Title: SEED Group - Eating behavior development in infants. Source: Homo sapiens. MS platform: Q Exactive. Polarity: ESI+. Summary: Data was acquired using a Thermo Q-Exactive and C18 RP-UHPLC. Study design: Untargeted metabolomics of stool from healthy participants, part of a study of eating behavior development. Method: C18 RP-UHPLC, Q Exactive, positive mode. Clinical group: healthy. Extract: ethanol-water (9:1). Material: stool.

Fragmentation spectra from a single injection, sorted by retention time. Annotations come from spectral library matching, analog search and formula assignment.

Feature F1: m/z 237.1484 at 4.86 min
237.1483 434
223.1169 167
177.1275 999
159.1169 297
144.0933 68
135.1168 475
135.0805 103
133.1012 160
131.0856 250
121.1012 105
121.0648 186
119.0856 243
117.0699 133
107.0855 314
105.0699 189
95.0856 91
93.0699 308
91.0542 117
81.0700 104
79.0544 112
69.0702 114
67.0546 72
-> Fragment formulas: 177.1275 C12H17O+, 135.1168 C10H15+, 107.0855 C8H11+, 93.0699 C7H9+. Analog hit: Jasmonic acid | CCC=CCC1C(=O)CCC1CC(=O)O | [M+H]+ | delta +26.0157 | +C2H2. 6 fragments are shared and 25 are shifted. So [M+H]+ of C14H20O3. The link is tentative.

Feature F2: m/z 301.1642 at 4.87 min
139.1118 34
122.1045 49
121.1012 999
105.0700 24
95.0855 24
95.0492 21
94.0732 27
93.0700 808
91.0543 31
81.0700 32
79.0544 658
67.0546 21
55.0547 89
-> Peaks explained: 121.1012 C9H13+, 93.0700 C7H9+. C15H25O6+; most likely C15H24O6 as [M+H]+. No structure assigned.

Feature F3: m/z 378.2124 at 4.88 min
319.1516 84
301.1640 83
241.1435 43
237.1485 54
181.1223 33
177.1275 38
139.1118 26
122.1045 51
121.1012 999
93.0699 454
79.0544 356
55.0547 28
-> Peaks explained: 121.1012 C9H13+, 93.0699 C7H9+, 79.0544 C6H7+. C17H32NO8+; most likely C17H28O8 as [M+NH4]+. No structure assigned. Class: Carboxylic acids and derivatives.
Ranked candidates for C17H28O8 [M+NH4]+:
- 0.21 4,6,8-triacetyloxynonan-2-yl acetate, CC(=O)OC(C)CC(CC(CC(C)OC(C)=O)OC(C)=O)OC(C)=O
- 0.14 [5-acetyloxy-3,3-bis(2-acetyloxyethyl)pentyl] acetate, CC(=O)OCCC(CCOC(C)=O)(CCOC(C)=O)CCOC(C)=O
- 0.06 [(2R,3R,4R,5S)-3,4,5-triacetyloxynonan-2-yl] acetate, CCCCC(OC(C)=O)C(OC(C)=O)C(OC(C)=O)C(C)OC(C)=O
- 0.59 other

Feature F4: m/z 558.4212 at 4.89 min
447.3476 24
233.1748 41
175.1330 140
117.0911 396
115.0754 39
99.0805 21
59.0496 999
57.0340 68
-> Peaks explained: 175.1330 C9H19O3+, 117.0911 C6H13O2+, 59.0496 C3H7O+. C27H56O10, seen as [M+NH4]+; assigned to PPG (9), CC(O)COC(C)COC(C)COC(C)COC(C)COC(C)COC(C)COC(C)COC(C)CO. Class: Organooxygen compounds.
Ranked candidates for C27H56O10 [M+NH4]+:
- 0.97 PPG (9), CC(O)COC(C)COC(C)COC(C)COC(C)COC(C)COC(C)COC(C)COC(C)CO
- 0.03 other

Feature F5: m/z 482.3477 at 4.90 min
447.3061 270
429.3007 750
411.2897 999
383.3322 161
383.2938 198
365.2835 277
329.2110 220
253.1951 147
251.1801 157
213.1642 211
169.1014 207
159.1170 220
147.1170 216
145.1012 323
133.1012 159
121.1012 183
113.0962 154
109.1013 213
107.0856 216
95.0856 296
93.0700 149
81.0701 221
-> Main product ions: 429.3007 C27H41O4+, 411.2897 C27H39O3+. C27H48NO6+; most likely C27H44O6 as [M+NH4]+. No structure assigned. Class: Steroids and steroid derivatives.

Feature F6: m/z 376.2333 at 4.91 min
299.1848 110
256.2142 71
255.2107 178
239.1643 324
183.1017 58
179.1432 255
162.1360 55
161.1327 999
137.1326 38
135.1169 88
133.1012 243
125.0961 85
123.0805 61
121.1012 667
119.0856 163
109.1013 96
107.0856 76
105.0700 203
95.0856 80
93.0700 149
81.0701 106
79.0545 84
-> Fragment formulas: 239.1643 C14H23O3+, 179.1432 C12H19O+, 161.1327 C12H17+, 121.1012 C9H13+, 119.0856 C9H11+, 105.0700 C8H9+. C18H34NO7+; most likely C18H30O7 as [M+NH4]+. No structure assigned.

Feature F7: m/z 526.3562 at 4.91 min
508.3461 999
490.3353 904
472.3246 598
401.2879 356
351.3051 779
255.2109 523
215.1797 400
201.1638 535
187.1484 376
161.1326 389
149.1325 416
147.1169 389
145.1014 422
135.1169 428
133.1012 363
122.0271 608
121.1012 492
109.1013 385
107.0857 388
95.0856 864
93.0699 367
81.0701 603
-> Peaks explained: 508.3461 C29H50NO4S+, 490.3353 C29H48NO3S+. Composition C29H52NO5S+; not identified further. Class: Steroids and steroid derivatives.

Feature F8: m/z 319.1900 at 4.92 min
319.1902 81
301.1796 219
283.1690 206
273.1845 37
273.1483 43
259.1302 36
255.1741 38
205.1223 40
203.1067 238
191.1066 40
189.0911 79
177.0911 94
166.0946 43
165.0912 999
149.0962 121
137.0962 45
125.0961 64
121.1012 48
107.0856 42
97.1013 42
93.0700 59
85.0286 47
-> Fragment formulas: 203.1067 C13H15O2+, 165.0912 C10H13O2+. Composition C19H27O4+; not identified further.

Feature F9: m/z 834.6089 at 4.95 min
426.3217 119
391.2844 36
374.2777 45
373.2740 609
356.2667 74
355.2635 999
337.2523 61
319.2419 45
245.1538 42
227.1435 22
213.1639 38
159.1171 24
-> Fragments: 426.3217 C24H44NO5+, 373.2740 C24H37O3+, 355.2635 C24H35O2+. Composition C48H84NO10+; not identified further.

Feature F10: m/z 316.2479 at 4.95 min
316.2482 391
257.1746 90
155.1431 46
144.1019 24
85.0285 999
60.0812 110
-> [M+H]+ of CAR 10:0, C17H33NO4; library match, given at the level the spectrum supports. Class: acylcarnitine.

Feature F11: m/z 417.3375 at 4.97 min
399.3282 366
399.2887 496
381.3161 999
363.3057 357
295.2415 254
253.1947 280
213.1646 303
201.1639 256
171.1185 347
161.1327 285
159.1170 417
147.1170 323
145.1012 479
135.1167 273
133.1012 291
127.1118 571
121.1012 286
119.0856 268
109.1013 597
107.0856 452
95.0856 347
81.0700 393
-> Assigned ions: 381.3161 C27H41O+, 127.1118 C8H15O+, 109.1013 C8H13+. Composition C27H45O3+; not identified further. Class: Steroids and steroid derivatives.

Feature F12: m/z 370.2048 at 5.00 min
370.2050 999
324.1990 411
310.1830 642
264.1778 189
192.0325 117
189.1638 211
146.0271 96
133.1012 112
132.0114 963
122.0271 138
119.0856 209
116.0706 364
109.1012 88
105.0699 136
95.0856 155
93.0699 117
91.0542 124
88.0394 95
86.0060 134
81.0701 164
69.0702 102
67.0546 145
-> Main product ions: 324.1990 C18H30NO2S+, 310.1830 C17H28NO2S+, 189.1638 C14H21+, 132.0114 C4H6NO2S+, 119.0856 C9H11+, 116.0706 C5H10NO2+. C19H32NO4S+; most likely C19H31NO4S as [M+H]+. No structure assigned. Class: Carboxylic acids and derivatives.

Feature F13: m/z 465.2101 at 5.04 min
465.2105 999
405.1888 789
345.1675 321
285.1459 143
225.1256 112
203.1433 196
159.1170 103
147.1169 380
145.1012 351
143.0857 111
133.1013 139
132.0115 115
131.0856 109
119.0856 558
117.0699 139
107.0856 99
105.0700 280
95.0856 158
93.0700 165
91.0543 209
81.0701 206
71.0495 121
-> Peaks explained: 147.1169 C11H15+, 119.0856 C9H11+. C22H34NaO9+; most likely C22H34O9 as [M+Na]+. No structure assigned.

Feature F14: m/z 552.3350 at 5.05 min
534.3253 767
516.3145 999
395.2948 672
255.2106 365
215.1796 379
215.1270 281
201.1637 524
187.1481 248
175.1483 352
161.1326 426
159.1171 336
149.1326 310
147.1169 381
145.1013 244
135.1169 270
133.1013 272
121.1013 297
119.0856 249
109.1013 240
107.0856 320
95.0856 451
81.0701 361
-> Assigned ions: 534.3253 C30H48NO5S+, 516.3145 C30H46NO4S+, 395.2948 C27H39O2+, 201.1637 C15H21+, 161.1326 C12H17+, 95.0856 C7H11+. Composition C30H50NO6S+; not identified further. Class: Steroids and steroid derivatives.

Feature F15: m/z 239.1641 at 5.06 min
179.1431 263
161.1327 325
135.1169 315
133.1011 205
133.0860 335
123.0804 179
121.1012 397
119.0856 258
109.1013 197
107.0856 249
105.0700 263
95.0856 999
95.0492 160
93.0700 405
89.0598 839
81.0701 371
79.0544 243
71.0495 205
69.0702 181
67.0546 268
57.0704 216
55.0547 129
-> Assigned ions: 161.1327 C12H17+, 135.1169 C10H15+, 121.1012 C9H13+, 95.0856 C7H11+, 93.0700 C7H9+, 81.0701 C6H9+. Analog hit: FA 18:3;O | [M+H]+ | delta -56.0626 | -C4H8. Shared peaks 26, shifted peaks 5. Likely C14H22O3, observed as [M+H]+. The scaffold is a hypothesis.

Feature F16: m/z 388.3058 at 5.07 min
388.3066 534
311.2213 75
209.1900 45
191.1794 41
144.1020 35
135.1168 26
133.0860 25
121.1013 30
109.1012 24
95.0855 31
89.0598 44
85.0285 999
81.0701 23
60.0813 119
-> Fragments: 311.2213 C18H31O4+, 209.1900 C14H25O+, 85.0285 C4H5O2+, 60.0813 C3H10N+. Lipid: CAR 14:0;O (C21H41NO5, [M+H]+).

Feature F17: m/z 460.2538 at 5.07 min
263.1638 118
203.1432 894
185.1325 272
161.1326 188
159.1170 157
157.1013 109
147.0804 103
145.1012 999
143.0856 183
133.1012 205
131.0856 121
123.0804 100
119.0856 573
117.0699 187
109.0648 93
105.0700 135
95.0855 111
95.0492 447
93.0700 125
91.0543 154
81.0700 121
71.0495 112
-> Peaks explained: 203.1432 C14H19O+, 145.1012 C11H13+, 119.0856 C9H11+. C22H38NO9+; most likely C22H34O9 as [M+NH4]+. No structure assigned.

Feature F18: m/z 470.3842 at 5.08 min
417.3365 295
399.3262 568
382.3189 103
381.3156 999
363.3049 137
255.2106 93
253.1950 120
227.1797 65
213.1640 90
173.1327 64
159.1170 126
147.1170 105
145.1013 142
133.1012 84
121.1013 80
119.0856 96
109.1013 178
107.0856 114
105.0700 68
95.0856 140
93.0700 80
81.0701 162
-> Assigned ions: 417.3365 C27H45O3+, 399.3262 C27H43O2+, 381.3156 C27H41O+, 109.1013 C8H13+. C27H52NO5+; most likely C27H48O5 as [M+NH4]+. No structure assigned. Class: Steroids and steroid derivatives.
Ranked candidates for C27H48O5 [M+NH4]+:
- 0.14 5beta-Bufol, CC(CCCC(C)(O)CO)C1CCC2C3C(O)CC4CC(O)CCC4(C)C3CC(O)C12C
- 0.08 5b-Cholestane-3a,7a,12a,24,25-pentol, CC(CCC(O)C(C)(C)O)C1CCC2C3C(O)CC4CC(O)CCC4(C)C3CC(O)C12C
- 0.05 5b-Cholestane-3a,7a,12a,23R,25-pentol, CC(CC(O)CC(C)(C)O)C1CCC2C3C(O)CC4CC(O)CCC4(C)C3CC(O)C12C
- 0.04 5beta-cholestane-3alpha,7alpha,12alpha,24,26-pentol, CC(CO)C(O)CCC(C)C1CCC2C3C(O)CC4CC(O)CCC4(C)C3CC(O)C12C
- 0.69 other

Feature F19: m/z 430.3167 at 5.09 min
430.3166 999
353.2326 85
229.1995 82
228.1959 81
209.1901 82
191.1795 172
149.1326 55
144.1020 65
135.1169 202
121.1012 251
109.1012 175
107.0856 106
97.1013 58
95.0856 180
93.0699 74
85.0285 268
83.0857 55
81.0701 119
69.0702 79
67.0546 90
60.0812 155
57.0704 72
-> Peaks explained: 135.1169 C10H15+, 121.1012 C9H13+, 85.0285 C4H5O2+. Level 3: CAR 16:1;O2 | C23H43NO6 | [M+H]+. Only the carbons, unsaturation and extra oxygens of the chain are known.

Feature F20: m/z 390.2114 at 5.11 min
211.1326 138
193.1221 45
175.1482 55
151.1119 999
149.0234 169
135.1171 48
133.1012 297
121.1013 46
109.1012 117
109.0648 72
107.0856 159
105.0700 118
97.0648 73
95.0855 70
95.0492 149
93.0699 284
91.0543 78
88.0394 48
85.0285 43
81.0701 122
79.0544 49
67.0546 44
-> Fragments: 151.1119 C10H15O+, 149.0234 C8H5O3+, 93.0699 C7H9+. C18H32NO8+; most likely C18H28O8 as [M+NH4]+. No structure assigned. Class: Carboxylic acids and derivatives.
